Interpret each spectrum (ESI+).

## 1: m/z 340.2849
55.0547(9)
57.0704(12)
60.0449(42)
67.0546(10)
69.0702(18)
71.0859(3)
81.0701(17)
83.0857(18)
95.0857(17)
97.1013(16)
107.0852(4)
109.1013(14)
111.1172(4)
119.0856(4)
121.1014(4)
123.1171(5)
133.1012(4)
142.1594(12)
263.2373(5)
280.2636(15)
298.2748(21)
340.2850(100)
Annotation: Ion C20H38NO3+, likely [M+H]+ of C20H37NO3; structure open. Elutes at 7.2 min.
Assigned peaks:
  340.2850 C20H38NO3+ precursor
  298.2748 C18H36NO2+
  280.2636 C18H34NO+
  263.2373 C18H31O+
  142.1594 C9H20N+
  133.1012 C10H13+
  123.1171 C9H15+
  121.1014 C9H13+
  119.0856 C9H11+
  111.1172 C8H15+
  109.1013 C8H13+
  107.0852 C8H11+
  97.1013 C7H13+
  95.0857 C7H11+
  83.0857 C6H11+
  81.0701 C6H9+
  71.0859 C5H11+
  69.0702 C5H9+
  67.0546 C5H7+
  60.0449 C2H6NO+
  57.0704 C4H9+
  55.0547 C4H7+

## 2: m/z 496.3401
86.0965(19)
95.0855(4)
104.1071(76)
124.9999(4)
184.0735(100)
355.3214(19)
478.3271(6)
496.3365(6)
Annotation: The ion is C24H51NO7P+. Likely class: Glycerophospholipids. Elutes at 7.2 min.
Assigned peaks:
  496.3365 C24H51NO7P+ precursor
  355.3214 C22H43O3+
  184.0735 C5H15NO4P+
  124.9999 C2H6O4P+
  104.1071 C5H14NO+
  95.0855 C7H11+
  86.0965 C5H12N+

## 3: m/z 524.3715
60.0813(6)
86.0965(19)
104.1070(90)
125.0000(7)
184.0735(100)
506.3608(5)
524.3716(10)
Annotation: lysophosphatidylcholine; LPC 18:0; C26H54NO7P; [M+H]+. Elutes at 7.2 min.
Assigned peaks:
  524.3716 C26H55NO7P+ precursor
  506.3608 C26H53NO6P+
  184.0735 C5H15NO4P+
  125.0000 C2H6O4P+
  104.1070 C5H14NO+
  86.0965 C5H12N+
  60.0813 C3H10N+

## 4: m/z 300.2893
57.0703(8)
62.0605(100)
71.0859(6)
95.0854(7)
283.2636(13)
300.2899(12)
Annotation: Putatively Palmitoylethanolamide (C18H37NO2, [M+H]+): N(CCO)C(=O)CCCCCCCCCCCCCCC In shorthand, NAE 16:0. Chain, branch and double-bond positions are not determined. (Organic acids and derivatives / Carboximidic acids and derivatives). Elutes at 7.2 min.
Assigned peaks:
  300.2899 C18H38NO2+ precursor
  283.2636 C18H35O2+
  95.0854 C7H11+
  71.0859 C5H11+
  62.0605 C2H8NO+
  57.0703 C4H9+

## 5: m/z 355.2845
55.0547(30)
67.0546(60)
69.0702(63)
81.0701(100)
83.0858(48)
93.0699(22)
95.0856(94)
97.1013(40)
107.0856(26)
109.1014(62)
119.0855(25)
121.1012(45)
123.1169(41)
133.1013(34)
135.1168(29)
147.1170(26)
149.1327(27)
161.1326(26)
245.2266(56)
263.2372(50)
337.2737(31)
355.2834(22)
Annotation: Ion C21H39O4+, likely [M+H]+ of C21H38O4; structure open. Elutes at 7.3 min.
Assigned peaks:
  355.2834 C21H39O4+ precursor
  337.2737 C21H37O3+
  263.2372 C18H31O+
  245.2266 C18H29+
  161.1326 C12H17+
  149.1327 C11H17+
  147.1170 C11H15+
  135.1168 C10H15+
  133.1013 C10H13+
  123.1169 C9H15+
  121.1012 C9H13+
  119.0855 C9H11+
  109.1014 C8H13+
  107.0856 C8H11+
  97.1013 C7H13+
  95.0856 C7H11+
  93.0699 C7H9+
  83.0858 C6H11+
  81.0701 C6H9+
  69.0702 C5H9+
  67.0546 C5H7+
  55.0547 C4H7+

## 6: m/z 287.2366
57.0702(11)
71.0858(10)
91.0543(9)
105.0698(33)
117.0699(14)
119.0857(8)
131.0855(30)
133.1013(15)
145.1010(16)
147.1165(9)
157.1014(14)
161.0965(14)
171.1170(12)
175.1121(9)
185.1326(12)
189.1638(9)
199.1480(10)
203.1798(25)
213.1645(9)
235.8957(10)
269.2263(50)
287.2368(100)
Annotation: The ion is C20H31O+. Elutes at 7.3 min.
Assigned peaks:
  287.2368 C20H31O+ precursor
  269.2263 C20H29+
  213.1645 C16H21+
  203.1798 C15H23+
  199.1480 C15H19+
  189.1638 C14H21+
  185.1326 C14H17+
  175.1121 C12H15O+
  171.1170 C13H15+
  161.0965 C11H13O+
  157.1014 C12H13+
  147.1165 C11H15+
  145.1010 C11H13+
  133.1013 C10H13+
  131.0855 C10H11+
  119.0857 C9H11+
  117.0699 C9H9+
  105.0698 C8H9+
  91.0543 C7H7+
  71.0858 C5H11+
  57.0702 C4H9+

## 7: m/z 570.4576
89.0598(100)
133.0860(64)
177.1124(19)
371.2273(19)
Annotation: Ion C29H64NO9+, likely [M+NH4]+ of C29H60O9; structure open. Likely class: Organooxygen compounds. Elutes at 7.3 min.
Assigned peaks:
  371.2273 C16H35O9+
  177.1124 C8H17O4+
  133.0860 C6H13O3+
  89.0598 C4H9O2+
Structure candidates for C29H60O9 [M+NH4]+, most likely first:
  CCCCCCCCCCCC(C)OCCOCCOCCOCCOCCOCCOCCOCCO 26%
  CCCCCCCCCCCCCOCCOCCOCCOCCOCCOCCOCCOCCO 14%
  CCCCCCCCCCC(CC)OCCOCCOCCOCCOCCOCCOCCOCCO (in silico) 4%
  CCCCCCC(CCCCCC)OCCOCCOCCOCCOCCOCCOCCOCCO (in silico) 3%
  something else 53%

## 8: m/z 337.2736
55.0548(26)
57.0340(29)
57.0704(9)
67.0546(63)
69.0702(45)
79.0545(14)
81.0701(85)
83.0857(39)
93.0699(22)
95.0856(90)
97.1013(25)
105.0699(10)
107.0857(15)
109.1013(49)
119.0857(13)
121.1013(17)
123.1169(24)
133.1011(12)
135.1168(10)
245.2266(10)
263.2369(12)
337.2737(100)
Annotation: The ion is C21H37O3+. Elutes at 7.4 min.
Assigned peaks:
  337.2737 C21H37O3+ precursor
  263.2369 C18H31O+
  245.2266 C18H29+
  135.1168 C10H15+
  133.1011 C10H13+
  123.1169 C9H15+
  121.1013 C9H13+
  119.0857 C9H11+
  109.1013 C8H13+
  107.0857 C8H11+
  105.0699 C8H9+
  97.1013 C7H13+
  95.0856 C7H11+
  93.0699 C7H9+
  83.0857 C6H11+
  81.0701 C6H9+
  79.0545 C6H7+
  69.0702 C5H9+
  67.0546 C5H7+
  57.0704 C4H9+
  57.0340 C3H5O+
  55.0548 C4H7+

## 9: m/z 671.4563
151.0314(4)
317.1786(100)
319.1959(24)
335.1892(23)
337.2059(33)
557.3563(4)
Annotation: Not annotated. Elutes at 7.4 min.

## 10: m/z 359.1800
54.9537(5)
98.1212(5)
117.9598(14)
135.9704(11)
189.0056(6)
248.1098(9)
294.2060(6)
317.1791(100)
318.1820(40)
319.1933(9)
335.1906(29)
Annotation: Unassigned. Elutes at 7.5 min.

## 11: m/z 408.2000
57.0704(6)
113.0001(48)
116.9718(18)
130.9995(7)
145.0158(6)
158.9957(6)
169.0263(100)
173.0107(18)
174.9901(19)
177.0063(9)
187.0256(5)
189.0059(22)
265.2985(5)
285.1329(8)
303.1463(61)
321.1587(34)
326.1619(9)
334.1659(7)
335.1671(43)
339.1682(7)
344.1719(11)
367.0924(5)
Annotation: Not annotated. Elutes at 7.5 min.

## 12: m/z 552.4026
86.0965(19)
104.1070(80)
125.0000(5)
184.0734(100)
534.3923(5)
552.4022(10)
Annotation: Fragments are those of a lysophosphatidylcholine. Mass fits LPC 20:0, C28H58NO7P, as [M+H]+. Elutes at 7.5 min.
Assigned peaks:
  552.4022 C28H59NO7P+ precursor
  534.3923 C28H57NO6P+
  184.0734 C5H15NO4P+
  125.0000 C2H6O4P+
  104.1070 C5H14NO+
  86.0965 C5H12N+

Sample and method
Source: Mus musculus
MS platform: Q Exactive
Material: ileum
Extract: methanol-water (1:1)
Method: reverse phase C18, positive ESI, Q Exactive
Dataset: ABX 3D Mouse Plates 1-16
Keywords: 3DMouse
MassIVE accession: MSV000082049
